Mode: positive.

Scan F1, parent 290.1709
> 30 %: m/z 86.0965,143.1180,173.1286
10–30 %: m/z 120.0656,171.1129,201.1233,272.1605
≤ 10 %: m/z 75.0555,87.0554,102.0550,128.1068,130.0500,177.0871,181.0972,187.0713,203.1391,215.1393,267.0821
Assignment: Ion C12H24N3O5+, likely [M+H]+ of C12H23N3O5; structure open. Estimated probability 0.98. RT 36 s.
Peaks: 86.0965 C5H12N+; 120.0656 C4H10NO3+; 143.1180 C7H15N2O+; 171.1129 C8H15N2O2+; 173.1286 C8H17N2O2+; 177.0871 C6H13N2O4+; 187.0713 C7H11N2O4+; 201.1233 C9H17N2O3+; 215.1393 C10H19N2O3+; 272.1605 C12H22N3O4+
Possible structures for C12H23N3O5 [M+H]+ (probability): Leu-Ser-Ala, CC(C)CC(N)C(=O)NC(CO)C(=O)NC(C)C(=O)O, p=0.08; Ser-Leu-Ala, CC(C)CC(NC(=O)C(N)CO)C(=O)NC(C)C(=O)O, p=0.07; Gly-Leu-Thr, CC(C)CC(NC(=O)CN)C(=O)NC(C(=O)O)C(C)O, p=0.06; something else, p=0.79

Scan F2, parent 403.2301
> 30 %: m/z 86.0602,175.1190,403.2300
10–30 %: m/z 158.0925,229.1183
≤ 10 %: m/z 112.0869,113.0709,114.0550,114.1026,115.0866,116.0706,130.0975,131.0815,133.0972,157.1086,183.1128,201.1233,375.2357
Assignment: Ion C16H31N6O6+, likely [M+H]+ of C16H30N6O6; structure open. Estimated probability 0.96. RT 34 s.
Peaks: 86.0602 C4H8NO+; 112.0869 C5H10N3+; 113.0709 C5H9N2O+; 114.0550 C5H8NO2+; 115.0866 C5H11N2O+; 116.0706 C5H10NO2+; 130.0975 C5H12N3O+; 131.0815 C5H11N2O2+; 158.0925 C6H12N3O2+; 175.1190 C6H15N4O2+; 201.1233 C9H17N2O3+; 229.1183 C10H17N2O4+; 403.2300 C16H31N6O6+ precursor

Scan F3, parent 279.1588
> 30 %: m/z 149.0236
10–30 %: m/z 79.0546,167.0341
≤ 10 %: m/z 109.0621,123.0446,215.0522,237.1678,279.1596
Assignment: Ion C16H23O4+, likely [M+H]+ of C16H22O4; structure open. Estimated probability 0.96. RT 20 s.
Peaks: 79.0546 C6H7+; 149.0236 C8H5O3+; 167.0341 C8H7O4+; 279.1596 C16H23O4+ precursor
Possible structures for C16H22O4 [M+H]+ (probability): Diisobutyl phthalate, CC(C)COC(=O)c1ccccc1C(=O)OCC(C)C, p=0.34; Dibutyl phthalate, CCCCOC(=O)c1ccccc1C(=O)OCCCC, p=0.05; Octyl hydrogen phthalate, CCCCCCCCOC(=O)c1ccccc1C(=O)O, p=0.04; something else, p=0.57

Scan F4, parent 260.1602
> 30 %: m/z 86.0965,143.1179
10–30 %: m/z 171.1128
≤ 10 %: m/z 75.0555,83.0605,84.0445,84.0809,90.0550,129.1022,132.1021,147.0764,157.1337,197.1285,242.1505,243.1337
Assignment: Ion C11H22N3O4+, likely [M+H]+ of C11H21N3O4; structure open. Estimated probability 0.99. RT 36 s.
Peaks: 75.0555 C2H7N2O+; 86.0965 C5H12N+; 143.1179 C7H15N2O+; 147.0764 C5H11N2O3+; 171.1128 C8H15N2O2+
Possible structures for C11H21N3O4 [M+H]+ (probability): Gly-Ile-Ala, CCC(C)C(NC(=O)CN)C(=O)NC(C)C(=O)O, p=0.22; Gly-Leu-Ala, CC(C)CC(NC(=O)CN)C(=O)NC(C)C(=O)O, p=0.06; Gly-Ala-Ile, CCC(C)C(NC(=O)C(C)NC(=O)CN)C(=O)O, p=0.05; something else, p=0.67

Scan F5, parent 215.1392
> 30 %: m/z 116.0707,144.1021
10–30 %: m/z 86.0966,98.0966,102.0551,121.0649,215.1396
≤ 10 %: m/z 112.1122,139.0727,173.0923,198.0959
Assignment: Ion C10H19N2O3+, likely [M+H]+ of C10H18N2O3; structure open. Estimated probability 0.95. RT 31 s.
Peaks: 86.0966 C5H12N+; 98.0966 C6H12N+; 102.0551 C4H8NO2+; 116.0707 C5H10NO2+; 121.0649 C8H9O+; 144.1021 C7H14NO2+; 215.1396 C10H19N2O3+ precursor
Possible structures for C10H18N2O3 [M+H]+ (probability): 1-[2-(propan-2-ylamino)acetyl]pyrrolidine-2-carboxylic acid, CC(C)NCC(=O)N1CCCC1C(=O)O, p=0.30; Valylproline, CC(C)C(N)C(=O)N1CCCC1C(=O)O, p=0.03; something else, p=0.67

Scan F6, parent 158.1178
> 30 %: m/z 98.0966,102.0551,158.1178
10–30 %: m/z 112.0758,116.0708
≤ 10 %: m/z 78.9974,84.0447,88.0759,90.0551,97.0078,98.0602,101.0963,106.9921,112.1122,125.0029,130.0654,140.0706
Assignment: Composition C8H16NO2+; not identified further. Estimated probability 0.95. RT 33 s.
Peaks: 98.0966 C6H12N+; 101.0963 C6H13O+; 102.0551 C4H8NO2+; 112.0758 C6H10NO+; 116.0708 C5H10NO2+; 158.1178 C8H16NO2+ precursor

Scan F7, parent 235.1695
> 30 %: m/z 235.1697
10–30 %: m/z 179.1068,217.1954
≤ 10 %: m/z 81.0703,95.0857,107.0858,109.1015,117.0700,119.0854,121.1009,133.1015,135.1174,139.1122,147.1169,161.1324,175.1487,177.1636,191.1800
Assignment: Ion C15H23O2+, likely [M+H]+ of C15H22O2; structure open. Estimated probability 0.96. RT 20 s.
Peaks: 81.0703 C6H9+; 95.0857 C7H11+; 107.0858 C8H11+; 109.1015 C8H13+; 117.0700 C9H9+; 119.0854 C9H11+; 121.1009 C9H13+; 133.1015 C10H13+; 135.1174 C10H15+; 139.1122 C9H15O+; 147.1169 C11H15+; 161.1324 C12H17+; 175.1487 C13H19+; 177.1636 C13H21+; 179.1068 C11H15O2+; 191.1800 C14H23+; 235.1697 C15H23O2+ precursor
Possible structures for C15H22O2 [M+H]+ (probability): 3,5-Ditert-butyl-4-hydroxybenzaldehyde, CC(C)(C)c1cc(C=O)cc(C(C)(C)C)c1O, p=0.48; 3,5-Di-tert-butylsalicylaldehyde, CC(C)(C)c1cc(C=O)c(O)c(C(C)(C)C)c1, p=0.07; something else, p=0.45

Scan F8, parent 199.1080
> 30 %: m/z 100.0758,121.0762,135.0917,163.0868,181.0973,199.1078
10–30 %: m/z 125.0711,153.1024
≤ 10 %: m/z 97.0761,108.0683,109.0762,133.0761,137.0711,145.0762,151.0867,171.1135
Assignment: Ion C9H15N2O3+, likely [M+H]+ of C9H14N2O3; structure open. Estimated probability 0.99. RT 32 s.
Peaks: 100.0758 C5H10NO+; 109.0762 C6H9N2+; 121.0762 C7H9N2+; 125.0711 C6H9N2O+; 133.0761 C8H9N2+; 135.0917 C8H11N2+; 137.0711 C7H9N2O+; 145.0762 C9H9N2+; 151.0867 C8H11N2O+; 153.1024 C8H13N2O+; 163.0868 C9H11N2O+; 181.0973 C9H13N2O2+; 199.1078 C9H15N2O3+ precursor
Possible structures for C9H14N2O3 [M+H]+ (probability): 2-Methyl-3-(2',3',4'-trihydroxybutyl)pyrazine, Cc1nccnc1CC(O)C(O)CO, p=0.26; 4-(6-methylpyrazin-2-yl)butane-1,2,3-triol, Cc1cncc(CC(O)C(O)CO)n1, p=0.22; something else, p=0.52

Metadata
Organism: Amycolatopsis
MS platform: Q-Exactive
Study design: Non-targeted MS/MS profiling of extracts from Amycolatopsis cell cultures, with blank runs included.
Preparation in this study: Cell culture extracts analysed by LC-MS/MS on a Q-Exactive instrument.
This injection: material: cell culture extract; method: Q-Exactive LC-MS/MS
Data set: Amycolatopsis Extracts
